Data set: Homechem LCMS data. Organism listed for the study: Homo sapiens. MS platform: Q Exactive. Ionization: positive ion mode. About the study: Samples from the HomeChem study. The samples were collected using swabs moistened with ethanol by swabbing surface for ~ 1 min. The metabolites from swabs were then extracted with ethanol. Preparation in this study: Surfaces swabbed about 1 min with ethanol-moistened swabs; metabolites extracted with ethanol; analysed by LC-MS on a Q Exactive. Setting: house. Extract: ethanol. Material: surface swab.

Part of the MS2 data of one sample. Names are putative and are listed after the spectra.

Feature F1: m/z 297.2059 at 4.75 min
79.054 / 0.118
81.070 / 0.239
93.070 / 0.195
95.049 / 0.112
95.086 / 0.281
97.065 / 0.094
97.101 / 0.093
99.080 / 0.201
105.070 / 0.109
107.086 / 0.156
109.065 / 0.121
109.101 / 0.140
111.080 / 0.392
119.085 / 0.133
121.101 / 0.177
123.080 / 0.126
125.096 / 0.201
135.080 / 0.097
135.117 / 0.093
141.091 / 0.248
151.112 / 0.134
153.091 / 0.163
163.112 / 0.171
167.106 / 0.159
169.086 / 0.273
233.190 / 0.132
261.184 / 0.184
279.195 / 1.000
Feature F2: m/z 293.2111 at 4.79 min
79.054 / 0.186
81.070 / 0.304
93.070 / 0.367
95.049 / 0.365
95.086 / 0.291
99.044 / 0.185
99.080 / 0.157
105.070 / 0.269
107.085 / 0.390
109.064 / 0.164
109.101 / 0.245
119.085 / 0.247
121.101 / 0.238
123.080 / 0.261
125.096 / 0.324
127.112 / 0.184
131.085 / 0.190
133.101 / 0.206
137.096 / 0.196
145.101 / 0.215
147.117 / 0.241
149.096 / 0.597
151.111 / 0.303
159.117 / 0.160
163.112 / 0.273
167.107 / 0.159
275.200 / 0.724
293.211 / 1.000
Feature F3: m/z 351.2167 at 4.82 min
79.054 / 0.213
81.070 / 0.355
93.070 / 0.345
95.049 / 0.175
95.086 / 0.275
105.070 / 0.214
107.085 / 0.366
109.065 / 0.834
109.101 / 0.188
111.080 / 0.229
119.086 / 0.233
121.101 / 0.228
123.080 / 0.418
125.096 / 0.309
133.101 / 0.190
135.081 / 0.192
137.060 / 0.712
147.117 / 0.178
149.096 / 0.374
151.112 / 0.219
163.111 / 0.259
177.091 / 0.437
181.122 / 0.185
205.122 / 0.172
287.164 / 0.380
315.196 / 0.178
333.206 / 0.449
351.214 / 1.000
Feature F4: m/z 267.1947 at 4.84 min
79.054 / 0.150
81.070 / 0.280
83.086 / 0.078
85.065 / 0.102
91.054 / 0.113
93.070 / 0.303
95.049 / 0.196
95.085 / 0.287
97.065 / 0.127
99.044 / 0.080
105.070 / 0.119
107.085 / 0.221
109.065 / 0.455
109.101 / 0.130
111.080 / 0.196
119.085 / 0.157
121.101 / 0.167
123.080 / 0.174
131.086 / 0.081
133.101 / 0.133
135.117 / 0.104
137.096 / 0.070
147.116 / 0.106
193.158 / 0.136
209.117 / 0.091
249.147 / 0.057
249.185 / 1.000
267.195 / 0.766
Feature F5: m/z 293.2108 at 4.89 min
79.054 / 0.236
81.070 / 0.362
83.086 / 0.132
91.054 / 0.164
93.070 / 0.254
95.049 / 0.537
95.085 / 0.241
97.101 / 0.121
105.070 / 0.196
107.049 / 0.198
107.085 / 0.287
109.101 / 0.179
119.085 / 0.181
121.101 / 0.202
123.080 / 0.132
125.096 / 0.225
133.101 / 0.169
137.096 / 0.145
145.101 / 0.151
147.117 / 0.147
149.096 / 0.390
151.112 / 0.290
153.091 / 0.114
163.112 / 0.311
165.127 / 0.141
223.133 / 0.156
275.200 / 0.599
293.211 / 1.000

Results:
F1 (297.2059): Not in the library, but it fragments like 3-(5,6-dihydroxyheptyl)-4-methyl-2H-furan-5-one (CC1=C(CCCCC(O)C(C)O)COC1=O) offset by +68.0626 = +C5H8. Ion C17H29O4+, neutral C17H28O4. The scaffold is a hypothesis.
Assigned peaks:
79.054 = C6H7+
81.070 = C6H9+
93.070 = C7H9+
95.049 = C6H7O+
95.086 = C7H11+
97.065 = C6H9O+
99.080 = C6H11O+ (C11H18O3 lost)
105.070 = C8H9+ (C9H20O4 lost)
107.086 = C8H11+ (C9H18O4 lost)
109.065 = C7H9O+ (C10H20O3 lost)
109.101 = C8H13+ (C9H16O4 lost)
111.080 = C7H11O+ (C10H18O3 lost)
119.085 = C9H11+ (C8H18O4 lost)
135.117 = C10H15+ (C7H14O4 lost)
151.112 = C10H15O+ (C7H14O3 lost)
163.112 = C11H15O+ (C6H14O3 lost)
167.106 = C10H15O2+ (C7H14O2 lost)
169.086 = C9H13O3+ (C8H16O lost)
233.190 = C16H25O+ (CH2O2 + H2O lost)
261.184 = C17H25O2+ (2 H2O lost)
279.195 = C17H27O3+ (H2O lost)
F2 (293.2111): Ion formula C18H29O3+; adduct and structure open.
Assigned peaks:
79.054 = C6H7+
81.070 = C6H9+
93.070 = C7H9+
95.049 = C6H7O+ (C12H22O2 lost)
95.086 = C7H11+ (C11H18O3 lost)
99.044 = C5H7O2+ (C13H22O lost)
99.080 = C6H11O+ (C12H18O2 lost)
105.070 = C8H9+ (C10H20O3 lost)
107.085 = C8H11+ (C10H18O3 lost)
109.064 = C7H9O+ (C11H20O2 lost)
109.101 = C8H13+ (C10H16O3 lost)
119.085 = C9H11+ (C9H18O3 lost)
127.112 = C8H15O+ (C10H14O2 lost)
131.085 = C10H11+ (C8H18O3 lost)
133.101 = C10H13+ (C8H16O3 lost)
137.096 = C9H13O+ (C9H16O2 lost)
145.101 = C11H13+ (C7H16O3 lost)
147.117 = C11H15+ (C7H14O3 lost)
149.096 = C10H13O+ (C8H16O2 lost)
151.111 = C10H15O+ (C8H14O2 lost)
159.117 = C12H15+ (C6H14O3 lost)
163.112 = C11H15O+ (C7H14O2 lost)
167.107 = C10H15O2+ (C8H14O lost)
275.200 = C18H27O2+ (H2O lost)
293.211 = C18H29O3+ (precursor)
F3 (351.2167): Ion formula C20H31O5+; adduct and structure open. Estimated probability 1.00.
Assigned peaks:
79.054 = C6H7+
81.070 = C6H9+
93.070 = C7H9+
95.049 = C6H7O+
95.086 = C7H11+
105.070 = C8H9+
107.085 = C8H11+
109.065 = C7H9O+
109.101 = C8H13+
111.080 = C7H11O+
119.086 = C9H11+
133.101 = C10H13+
137.060 = C8H9O2+
147.117 = C11H15+
149.096 = C10H13O+
151.112 = C10H15O+
163.111 = C11H15O+ (C9H16O4 lost)
177.091 = C11H13O2+ (C9H18O3 lost)
181.122 = C11H17O2+ (C9H14O3 lost)
205.122 = C13H17O2+ (C7H14O3 lost)
287.164 = C18H23O3+ (C2H8O2 lost)
315.196 = C20H27O3+ (2 H2O lost)
333.206 = C20H29O4+ (H2O lost)
351.214 = C20H31O5+ (precursor)
F4 (267.1947): Ion formula C16H27O3+; adduct and structure open.
Assigned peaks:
79.054 = C6H7+ (C10H20O3 lost)
81.070 = C6H9+ (C10H18O3 lost)
83.086 = C6H11+ (C10H16O3 lost)
85.065 = C5H9O+ (C11H18O2 lost)
91.054 = C7H7+ (C9H20O3 lost)
93.070 = C7H9+ (C9H18O3 lost)
95.049 = C6H7O+ (C10H20O2 lost)
95.085 = C7H11+ (C9H16O3 lost)
97.065 = C6H9O+ (C10H18O2 lost)
99.044 = C5H7O2+ (C11H20O lost)
105.070 = C8H9+ (C8H18O3 lost)
107.085 = C8H11+ (C8H16O3 lost)
109.065 = C7H9O+ (C9H18O2 lost)
109.101 = C8H13+ (C8H14O3 lost)
111.080 = C7H11O+ (C9H16O2 lost)
119.085 = C9H11+ (C7H16O3 lost)
131.086 = C10H11+ (C6H16O3 lost)
133.101 = C10H13+ (C6H14O3 lost)
135.117 = C10H15+ (C6H12O3 lost)
137.096 = C9H13O+ (C7H14O2 lost)
147.116 = C11H15+ (C5H12O3 lost)
193.158 = C13H21O+ (C3H6O2 lost)
209.117 = C12H17O3+ (C4H10 lost)
249.185 = C16H25O2+ (H2O lost)
267.195 = C16H27O3+ (precursor)
F5 (293.2108): Ion formula C18H29O3+; adduct and structure open. Estimated probability 1.00.
Assigned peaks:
79.054 = C6H7+
81.070 = C6H9+
83.086 = C6H11+
91.054 = C7H7+
93.070 = C7H9+
95.049 = C6H7O+ (C12H22O2 lost)
95.085 = C7H11+ (C11H18O3 lost)
97.101 = C7H13+ (C11H16O3 lost)
105.070 = C8H9+ (C10H20O3 lost)
107.049 = C7H7O+ (C11H22O2 lost)
107.085 = C8H11+ (C10H18O3 lost)
109.101 = C8H13+ (C10H16O3 lost)
119.085 = C9H11+ (C9H18O3 lost)
133.101 = C10H13+ (C8H16O3 lost)
137.096 = C9H13O+ (C9H16O2 lost)
145.101 = C11H13+ (C7H16O3 lost)
147.117 = C11H15+ (C7H14O3 lost)
149.096 = C10H13O+ (C8H16O2 lost)
151.112 = C10H15O+ (C8H14O2 lost)
153.091 = C9H13O2+ (C9H16O lost)
163.112 = C11H15O+ (C7H14O2 lost)
165.127 = C11H17O+ (C7H12O2 lost)
223.133 = C13H19O3+ (C5H10 lost)
275.200 = C18H27O2+ (H2O lost)
293.211 = C18H29O3+ (precursor)
